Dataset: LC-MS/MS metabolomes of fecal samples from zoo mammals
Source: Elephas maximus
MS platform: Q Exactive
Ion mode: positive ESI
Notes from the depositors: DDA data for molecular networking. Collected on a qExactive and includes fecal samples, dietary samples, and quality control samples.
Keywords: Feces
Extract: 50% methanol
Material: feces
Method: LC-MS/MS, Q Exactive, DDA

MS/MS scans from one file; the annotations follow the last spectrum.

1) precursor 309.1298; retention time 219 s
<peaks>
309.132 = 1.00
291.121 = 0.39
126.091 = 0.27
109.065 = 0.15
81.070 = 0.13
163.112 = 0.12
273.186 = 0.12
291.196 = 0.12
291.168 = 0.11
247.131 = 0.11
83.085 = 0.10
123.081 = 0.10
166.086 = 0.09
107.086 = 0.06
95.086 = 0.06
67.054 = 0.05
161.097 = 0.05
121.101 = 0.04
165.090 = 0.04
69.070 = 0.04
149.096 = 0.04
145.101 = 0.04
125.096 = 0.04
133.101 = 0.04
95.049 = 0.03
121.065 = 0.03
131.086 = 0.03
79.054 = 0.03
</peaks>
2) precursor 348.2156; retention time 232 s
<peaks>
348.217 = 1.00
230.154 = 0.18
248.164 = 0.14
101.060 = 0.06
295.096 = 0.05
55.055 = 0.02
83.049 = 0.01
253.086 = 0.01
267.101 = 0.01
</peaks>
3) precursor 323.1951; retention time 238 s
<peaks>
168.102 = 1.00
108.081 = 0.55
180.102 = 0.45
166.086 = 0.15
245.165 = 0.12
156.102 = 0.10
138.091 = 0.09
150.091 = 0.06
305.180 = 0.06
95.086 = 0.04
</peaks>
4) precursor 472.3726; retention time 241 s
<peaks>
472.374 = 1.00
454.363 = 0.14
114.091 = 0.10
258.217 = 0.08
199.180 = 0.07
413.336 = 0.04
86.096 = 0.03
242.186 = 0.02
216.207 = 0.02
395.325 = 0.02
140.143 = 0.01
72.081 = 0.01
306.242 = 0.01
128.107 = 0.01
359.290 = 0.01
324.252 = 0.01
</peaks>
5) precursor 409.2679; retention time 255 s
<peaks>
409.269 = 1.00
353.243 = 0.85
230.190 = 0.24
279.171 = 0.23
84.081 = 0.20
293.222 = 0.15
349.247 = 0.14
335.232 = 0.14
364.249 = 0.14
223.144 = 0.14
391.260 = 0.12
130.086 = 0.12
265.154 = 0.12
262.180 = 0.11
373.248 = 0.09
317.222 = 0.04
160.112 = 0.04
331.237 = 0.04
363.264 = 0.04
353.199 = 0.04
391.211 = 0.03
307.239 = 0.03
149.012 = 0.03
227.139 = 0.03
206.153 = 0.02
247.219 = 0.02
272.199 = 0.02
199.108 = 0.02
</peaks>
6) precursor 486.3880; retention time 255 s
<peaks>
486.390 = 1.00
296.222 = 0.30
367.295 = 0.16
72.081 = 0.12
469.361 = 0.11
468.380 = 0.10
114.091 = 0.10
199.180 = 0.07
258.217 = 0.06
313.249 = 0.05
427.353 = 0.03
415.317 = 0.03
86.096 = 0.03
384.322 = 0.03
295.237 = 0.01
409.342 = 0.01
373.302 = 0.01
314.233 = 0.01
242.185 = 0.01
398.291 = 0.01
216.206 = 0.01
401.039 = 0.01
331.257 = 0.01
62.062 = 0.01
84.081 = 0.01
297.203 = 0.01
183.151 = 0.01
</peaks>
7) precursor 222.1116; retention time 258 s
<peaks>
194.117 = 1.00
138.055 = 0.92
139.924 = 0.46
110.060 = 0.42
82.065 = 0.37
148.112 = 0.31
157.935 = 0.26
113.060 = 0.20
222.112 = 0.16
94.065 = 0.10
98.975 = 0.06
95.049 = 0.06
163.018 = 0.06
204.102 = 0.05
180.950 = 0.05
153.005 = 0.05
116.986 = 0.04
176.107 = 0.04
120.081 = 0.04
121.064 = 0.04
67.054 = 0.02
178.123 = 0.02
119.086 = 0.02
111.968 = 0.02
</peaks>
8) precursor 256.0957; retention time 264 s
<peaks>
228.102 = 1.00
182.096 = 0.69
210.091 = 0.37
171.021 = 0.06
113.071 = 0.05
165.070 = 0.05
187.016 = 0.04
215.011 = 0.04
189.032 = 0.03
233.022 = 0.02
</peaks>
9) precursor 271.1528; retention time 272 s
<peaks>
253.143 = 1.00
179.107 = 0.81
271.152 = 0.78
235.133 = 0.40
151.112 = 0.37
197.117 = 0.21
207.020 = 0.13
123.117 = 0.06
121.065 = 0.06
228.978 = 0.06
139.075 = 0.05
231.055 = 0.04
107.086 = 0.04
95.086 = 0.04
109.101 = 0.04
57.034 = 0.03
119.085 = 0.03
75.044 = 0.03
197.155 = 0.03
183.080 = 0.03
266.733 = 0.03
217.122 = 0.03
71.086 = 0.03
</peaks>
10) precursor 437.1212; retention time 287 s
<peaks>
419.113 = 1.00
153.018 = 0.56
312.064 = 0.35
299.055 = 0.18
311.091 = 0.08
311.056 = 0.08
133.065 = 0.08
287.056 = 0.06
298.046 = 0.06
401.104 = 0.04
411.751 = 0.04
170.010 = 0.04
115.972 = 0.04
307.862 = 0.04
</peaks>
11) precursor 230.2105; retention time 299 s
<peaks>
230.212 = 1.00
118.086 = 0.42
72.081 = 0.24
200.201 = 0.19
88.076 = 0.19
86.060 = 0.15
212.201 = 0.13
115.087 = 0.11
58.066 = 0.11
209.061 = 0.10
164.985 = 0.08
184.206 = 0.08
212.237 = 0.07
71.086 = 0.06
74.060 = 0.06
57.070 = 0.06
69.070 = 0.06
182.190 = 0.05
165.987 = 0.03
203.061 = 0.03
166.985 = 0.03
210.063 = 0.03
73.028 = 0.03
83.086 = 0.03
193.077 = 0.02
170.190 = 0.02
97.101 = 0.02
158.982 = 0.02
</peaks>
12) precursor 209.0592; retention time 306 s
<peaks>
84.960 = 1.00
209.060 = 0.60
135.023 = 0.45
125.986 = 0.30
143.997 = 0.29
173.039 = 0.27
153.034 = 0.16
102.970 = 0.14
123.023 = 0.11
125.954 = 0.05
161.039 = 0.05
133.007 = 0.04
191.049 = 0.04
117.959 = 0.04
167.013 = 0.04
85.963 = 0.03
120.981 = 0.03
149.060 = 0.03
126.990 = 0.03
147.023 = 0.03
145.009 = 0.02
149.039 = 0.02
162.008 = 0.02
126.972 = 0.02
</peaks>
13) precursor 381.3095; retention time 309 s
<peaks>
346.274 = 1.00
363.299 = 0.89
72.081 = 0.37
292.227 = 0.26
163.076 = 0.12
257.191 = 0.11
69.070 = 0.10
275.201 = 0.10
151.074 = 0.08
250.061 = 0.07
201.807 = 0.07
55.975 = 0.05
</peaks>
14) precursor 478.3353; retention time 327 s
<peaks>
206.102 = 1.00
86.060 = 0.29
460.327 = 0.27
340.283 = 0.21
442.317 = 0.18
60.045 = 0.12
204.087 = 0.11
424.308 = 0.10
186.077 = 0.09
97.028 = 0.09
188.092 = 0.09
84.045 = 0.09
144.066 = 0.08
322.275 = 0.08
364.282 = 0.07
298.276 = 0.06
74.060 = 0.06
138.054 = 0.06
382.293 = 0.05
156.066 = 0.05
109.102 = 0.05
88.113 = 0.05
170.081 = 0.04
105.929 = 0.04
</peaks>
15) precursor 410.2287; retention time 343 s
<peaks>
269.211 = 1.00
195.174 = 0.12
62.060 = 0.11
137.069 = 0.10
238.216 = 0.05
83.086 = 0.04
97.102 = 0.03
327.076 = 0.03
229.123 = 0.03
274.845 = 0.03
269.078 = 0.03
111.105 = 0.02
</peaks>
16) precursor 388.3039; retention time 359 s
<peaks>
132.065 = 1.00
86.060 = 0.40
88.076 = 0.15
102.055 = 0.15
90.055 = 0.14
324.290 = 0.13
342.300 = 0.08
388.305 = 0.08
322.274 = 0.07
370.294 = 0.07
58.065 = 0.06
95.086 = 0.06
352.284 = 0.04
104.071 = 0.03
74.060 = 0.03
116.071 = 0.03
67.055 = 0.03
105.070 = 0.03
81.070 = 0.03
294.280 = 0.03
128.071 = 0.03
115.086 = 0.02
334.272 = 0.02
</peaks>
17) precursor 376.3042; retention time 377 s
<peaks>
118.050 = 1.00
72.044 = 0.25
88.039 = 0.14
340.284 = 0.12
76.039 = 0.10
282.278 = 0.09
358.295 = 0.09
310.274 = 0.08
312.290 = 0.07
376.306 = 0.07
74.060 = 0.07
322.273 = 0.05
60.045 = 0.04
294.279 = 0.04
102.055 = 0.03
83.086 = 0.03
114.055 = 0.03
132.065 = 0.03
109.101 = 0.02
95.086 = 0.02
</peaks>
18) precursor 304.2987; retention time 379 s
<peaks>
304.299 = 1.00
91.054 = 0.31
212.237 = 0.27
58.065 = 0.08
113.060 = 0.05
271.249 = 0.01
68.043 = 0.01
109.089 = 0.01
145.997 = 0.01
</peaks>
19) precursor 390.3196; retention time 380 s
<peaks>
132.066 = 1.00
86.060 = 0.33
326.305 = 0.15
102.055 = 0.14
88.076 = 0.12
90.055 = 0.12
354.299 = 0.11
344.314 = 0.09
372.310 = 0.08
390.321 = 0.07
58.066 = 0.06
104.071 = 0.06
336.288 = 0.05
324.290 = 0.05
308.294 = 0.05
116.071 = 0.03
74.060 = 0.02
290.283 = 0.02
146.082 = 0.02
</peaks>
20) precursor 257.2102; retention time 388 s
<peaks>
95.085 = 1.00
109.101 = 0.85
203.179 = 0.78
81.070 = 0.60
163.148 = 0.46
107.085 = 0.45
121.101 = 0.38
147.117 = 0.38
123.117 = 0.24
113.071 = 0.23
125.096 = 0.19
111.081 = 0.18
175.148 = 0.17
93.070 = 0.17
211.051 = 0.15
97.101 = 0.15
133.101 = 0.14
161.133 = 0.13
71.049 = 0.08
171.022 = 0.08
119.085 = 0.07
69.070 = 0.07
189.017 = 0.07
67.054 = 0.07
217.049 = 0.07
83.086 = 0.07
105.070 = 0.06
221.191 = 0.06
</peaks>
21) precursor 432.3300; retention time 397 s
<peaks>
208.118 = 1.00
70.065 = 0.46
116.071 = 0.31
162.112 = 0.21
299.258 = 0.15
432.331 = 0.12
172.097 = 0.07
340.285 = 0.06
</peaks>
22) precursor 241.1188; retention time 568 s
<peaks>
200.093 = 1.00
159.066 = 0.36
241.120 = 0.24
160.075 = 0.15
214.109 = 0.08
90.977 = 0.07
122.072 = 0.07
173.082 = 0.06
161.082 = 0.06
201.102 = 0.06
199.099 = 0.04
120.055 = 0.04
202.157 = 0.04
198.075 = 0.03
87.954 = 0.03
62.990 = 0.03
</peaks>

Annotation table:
1 (309.1298): Likely formula C14H22O6 ([M+Na]+, ion C14H22NaO6+).
Peak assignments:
- 309.132: C14H22NaO6+ precursor
- 291.121: C14H20NaO5+ (H2O lost)
- 247.131: C13H20NaO3+ (CH2O3 lost)
- 165.090: C10H13O2+
- 163.112: C11H15O+
- 161.097: C11H13O+
- 149.096: C10H13O+
- 145.101: C11H13+
- 133.101: C10H13+
- 131.086: C10H11+
- 125.096: C8H13O+
- 123.081: C8H11O+
- 121.101: C9H13+
- 121.065: C8H9O+
- 109.065: C7H9O+
- 107.086: C8H11+
- 95.086: C7H11+
- 95.049: C6H7O+
- 83.085: C6H11+
- 81.070: C6H9+
- 79.054: C6H7+
- 69.070: C5H9+
- 67.054: C5H7+
2 (348.2156): Tentative composition C20H30NO4+.
Peak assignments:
- 348.217: C20H30NO4+ precursor
- 248.164: C15H22NO2+
- 230.154: C15H20NO+
- 101.060: C5H9O2+
- 83.049: C5H7O+
- 55.055: C4H7+
3 (323.1951): Tentative composition C17H27N2O4+.
Peak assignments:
- 245.165: C15H21N2O+ (C2H6O3 lost)
- 180.102: C10H14NO2+
- 168.102: C9H14NO2+
- 166.086: C9H12NO2+
- 156.102: C8H14NO2+
- 150.091: C9H12NO+
- 138.091: C8H12NO+
- 108.081: C7H10N+
- 95.086: C7H11+
4 (472.3726): Likely formula C25H49N3O5 ([M+H]+, ion C25H50N3O5+).
Peak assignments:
- 472.374: C25H50N3O5+ precursor
- 454.363: C25H48N3O4+ (H2O lost)
- 413.336: C23H45N2O4+ (C2H5NO lost)
- 359.290: C19H39N2O4+
- 324.252: C19H34NO3+
- 258.217: C13H28N3O2+
- 242.186: C12H24N3O2+
- 216.207: C11H26N3O+
- 199.180: C11H23N2O+
- 140.143: C9H18N+
- 128.107: C7H14NO+
- 114.091: C6H12NO+
- 86.096: C5H12N+
- 72.081: C4H10N+
5 (409.2679): Likely formula C22H36N2O5 ([M+H]+, ion C22H37N2O5+).
Peak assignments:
- 409.269: C22H37N2O5+ precursor
- 391.260: C22H35N2O4+ (H2O lost)
- 373.248: C22H33N2O3+ (2 H2O lost)
- 363.264: C21H35N2O3+ (CH2O2 lost)
- 353.243: C19H33N2O4+ (C3H4O lost)
- 335.232: C19H31N2O3+ (C3H6O2 lost)
- 317.222: C19H29N2O2+ (C3H8O3 lost)
- 293.222: C17H29N2O2+
- 279.171: C15H23N2O3+
- 265.154: C14H21N2O3+
- 262.180: C16H24NO2+
- 230.190: C16H24N+
- 223.144: C12H19N2O2+
- 160.112: C11H14N+
- 130.086: C6H12NO2+
- 84.081: C5H10N+
6 (486.3880): Likely formula C26H51N3O5 ([M+H]+, ion C26H52N3O5+).
Peak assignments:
- 486.390: C26H52N3O5+ precursor
- 468.380: C26H50N3O4+ (H2O lost)
- 427.353: C24H47N2O4+ (C2H5NO lost)
- 415.317: C22H43N2O5+ (C4H9N lost)
- 384.322: C21H42N3O3+
- 367.295: C21H39N2O3+
- 313.249: C17H33N2O3+
- 296.222: C17H30NO3+
- 258.217: C13H28N3O2+
- 199.180: C11H23N2O+
- 114.091: C6H12NO+
- 86.096: C5H12N+
- 72.081: C4H10N+
7 (222.1116): Ion formula C12H16NO3+; adduct and structure open.
Peak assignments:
- 222.112: C12H16NO3+ precursor
- 204.102: C12H14NO2+ (H2O lost)
- 194.117: C11H16NO2+ (CO lost)
- 148.112: C10H14N+ (C2H2O3 lost)
- 138.055: C7H8NO2+ (C5H8O lost)
- 113.060: C6H9O2+
- 110.060: C6H8NO+
- 95.049: C6H7O+
- 94.065: C6H8N+
- 82.065: C5H8N+
8 (256.0957): Likely formula C15H13NO3 ([M+H]+, ion C15H14NO3+).
Chance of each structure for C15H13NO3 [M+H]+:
- O=Cc1ccc2n1C(Cc1ccccc1)C(=O)OC2: 0.31
- not listed: 0.69
Peak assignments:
- 228.102: C14H14NO2+ (CO lost)
- 210.091: C14H12NO+ (CH2O2 lost)
- 182.096: C13H12N+ (C2H2O3 lost)
- 165.070: C13H9+ (C2H5NO3 lost)
9 (271.1528): Likely formula C14H22O5 ([M+H]+, ion C14H23O5+).
Peak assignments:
- 271.152: C14H23O5+ precursor
- 253.143: C14H21O4+ (H2O lost)
- 235.133: C14H19O3+ (2 H2O lost)
- 197.117: C11H17O3+ (C3H6O2 lost)
- 179.107: C11H15O2+ (C3H8O3 lost)
- 151.112: C10H15O+
- 139.075: C8H11O2+
- 123.117: C9H15+
- 121.065: C8H9O+
10 (437.1212): Likely formula C24H20O8 ([M+H]+, ion C24H21O8+).
Peak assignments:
- 419.113: C24H19O7+ (H2O lost)
- 312.064: C17H12O6+•
- 311.091: C18H15O5+
- 299.055: C16H11O6+
- 287.056: C15H11O6+
- 153.018: C7H5O4+
- 133.065: C9H9O+
11 (230.2105): Likely formula C13H27NO2 ([M+H]+, ion C13H28NO2+).
Chance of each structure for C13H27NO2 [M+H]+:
- CCCCCC(CC)NC(C(=O)O)C(C)C: 0.08
- CCCCCCCCC(C)NC(C)C(=O)O: 0.04
- not listed: 0.88
Peak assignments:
- 230.212: C13H28NO2+ precursor
- 212.201: C13H26NO+ (H2O lost)
- 200.201: C12H26NO+ (CH2O lost)
- 184.206: C12H26N+ (CH2O2 lost)
- 182.190: C12H24N+ (CH4O2 lost)
- 170.190: C11H24N+ (C2H4O2 lost)
- 118.086: C5H12NO2+
- 97.101: C7H13+
- 88.076: C4H10NO+
- 86.060: C4H8NO+
- 83.086: C6H11+
- 74.060: C3H8NO+
- 73.028: C3H5O2+
- 72.081: C4H10N+
- 71.086: C5H11+
- 69.070: C5H9+
- 58.066: C3H8N+
- 57.070: C4H9+
12 (209.0592): No confident match or formula.
13 (381.3095): Likely formula C22H40N2O3 ([M+H]+, ion C22H41N2O3+).
Peak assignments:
- 346.274: C22H36NO2+ (H2O + NH3 lost)
- 292.227: C18H30NO2+ (C4H11NO lost)
- 163.076: C10H11O2+
- 151.074: C9H11O2+
- 72.081: C4H10N+
- 69.070: C5H9+
14 (478.3353): Likely formula C24H47NO8 ([M+H]+, ion C24H48NO8+).
Peak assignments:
- 460.327: C24H46NO7+ (H2O lost)
- 442.317: C24H44NO6+ (2 H2O lost)
- 206.102: C8H16NO5+
- 204.087: C8H14NO5+
- 188.092: C8H14NO4+
- 186.077: C8H12NO4+
- 170.081: C8H12NO3+
- 156.066: C7H10NO3+
- 144.066: C6H10NO3+
- 138.054: C7H8NO2+
- 109.102: C8H13+
- 97.028: C5H5O2+
- 86.060: C4H8NO+
- 84.045: C4H6NO+
- 74.060: C3H8NO+
- 60.045: C2H6NO+
15 (410.2287): Fragments are those of a lysophosphatidylethanolamine. Mass fits LPE 13:1, C18H36NO7P, as [M+H]+. The chain is known only by its carbons and double bonds.
Peak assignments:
- 269.211: C16H29O3+
- 238.216: C15H28NO+
- 195.174: C13H23O+
- 83.086: C6H11+
- 62.060: C2H8NO+
16 (388.3039): Likely formula C21H41NO5 ([M+H]+, ion C21H42NO5+).
Peak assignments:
- 388.305: C21H42NO5+ precursor
- 370.294: C21H40NO4+ (H2O lost)
- 342.300: C20H40NO3+ (CH2O2 lost)
- 324.290: C20H38NO2+ (CH2O2 + H2O lost)
- 322.274: C20H36NO2+ (CH6O3 lost)
- 132.065: C5H10NO3+
- 102.055: C4H8NO2+
- 95.086: C7H11+
- 90.055: C3H8NO2+
- 88.076: C4H10NO+
- 86.060: C4H8NO+
- 58.065: C3H8N+
17 (376.3042): Ion formula C20H42NO5+; adduct and structure open.
Peak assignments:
- 376.306: C20H42NO5+ precursor
- 358.295: C20H40NO4+ (H2O lost)
- 340.284: C20H38NO3+ (2 H2O lost)
- 322.273: C20H36NO2+ (3 H2O lost)
- 312.290: C19H38NO2+ (CH2O2 + H2O lost)
- 310.274: C19H36NO2+ (CH6O3 lost)
- 294.279: C19H36NO+ (CH6O4 lost)
- 282.278: C18H36NO+ (C2H6O4 lost)
- 118.050: C4H8NO3+
- 88.039: C3H6NO2+
- 76.039: C2H6NO2+
- 74.060: C3H8NO+
- 72.044: C3H6NO+
- 60.045: C2H6NO+
18 (304.2987): Ion formula C21H38N+; adduct and structure open.
Peak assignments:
- 304.299: C21H38N+ precursor
- 212.237: C14H30N+ (C7H8 lost)
- 91.054: C7H7+
- 58.065: C3H8N+
19 (390.3196): Likely formula C21H43NO5 ([M+H]+, ion C21H44NO5+).
Chance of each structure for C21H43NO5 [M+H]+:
- CCCCCCCCCCCCCCC(O)C(O)C(CO)NC(C)C(=O)O (in silico): 0.18
- not listed: 0.82
Peak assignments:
- 390.321: C21H44NO5+ precursor
- 372.310: C21H42NO4+ (H2O lost)
- 354.299: C21H40NO3+ (2 H2O lost)
- 326.305: C20H40NO2+ (CH2O2 + H2O lost)
- 324.290: C20H38NO2+ (CH6O3 lost)
- 308.294: C20H38NO+ (CH6O4 lost)
- 132.066: C5H10NO3+
- 104.071: C4H10NO2+
- 102.055: C4H8NO2+
- 90.055: C3H8NO2+
- 88.076: C4H10NO+
- 86.060: C4H8NO+
- 58.066: C3H8N+
20 (257.2102): Ion formula C15H29O3+; adduct and structure open.
Peak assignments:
- 221.191: C15H25O+ (2 H2O lost)
- 203.179: C15H23+ (3 H2O lost)
- 175.148: C13H19+ (C2H10O3 lost)
- 163.148: C12H19+ (C3H10O3 lost)
- 161.133: C12H17+ (C3H12O3 lost)
- 133.101: C10H13+
- 125.096: C8H13O+
- 123.117: C9H15+
- 121.101: C9H13+
- 119.085: C9H11+
- 111.081: C7H11O+
- 109.101: C8H13+
- 107.085: C8H11+
- 105.070: C8H9+
- 97.101: C7H13+
- 95.085: C7H11+
- 93.070: C7H9+
- 83.086: C6H11+
- 81.070: C6H9+
- 71.049: C4H7O+
- 69.070: C5H9+
- 67.054: C5H7+
21 (432.3300): Tentative composition C23H46NO6+.
Peak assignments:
- 432.331: C23H46NO6+ precursor
- 340.285: C20H38NO3+ (C3H8O3 lost)
- 299.258: C18H35O3+
- 208.118: C8H18NO5+
- 172.097: C8H14NO3+
- 162.112: C7H16NO3+
- 116.071: C5H10NO2+
- 70.065: C4H8N+
22 (241.1188): Tentative composition C12H13N6+.
Peak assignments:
- 241.120: C12H13N6+ precursor
- 214.109: C11H12N5+ (HCN lost)
- 200.093: C10H10N5+ (C2H3N lost)
- 173.082: C9H9N4+ (C3H4N2 lost)
- 161.082: C8H9N4+ (C4H4N2 lost)
- 160.075: C8H8N4+•
- 159.066: C8H7N4+ (C4H6N2 lost)
- 122.072: C6H8N3+
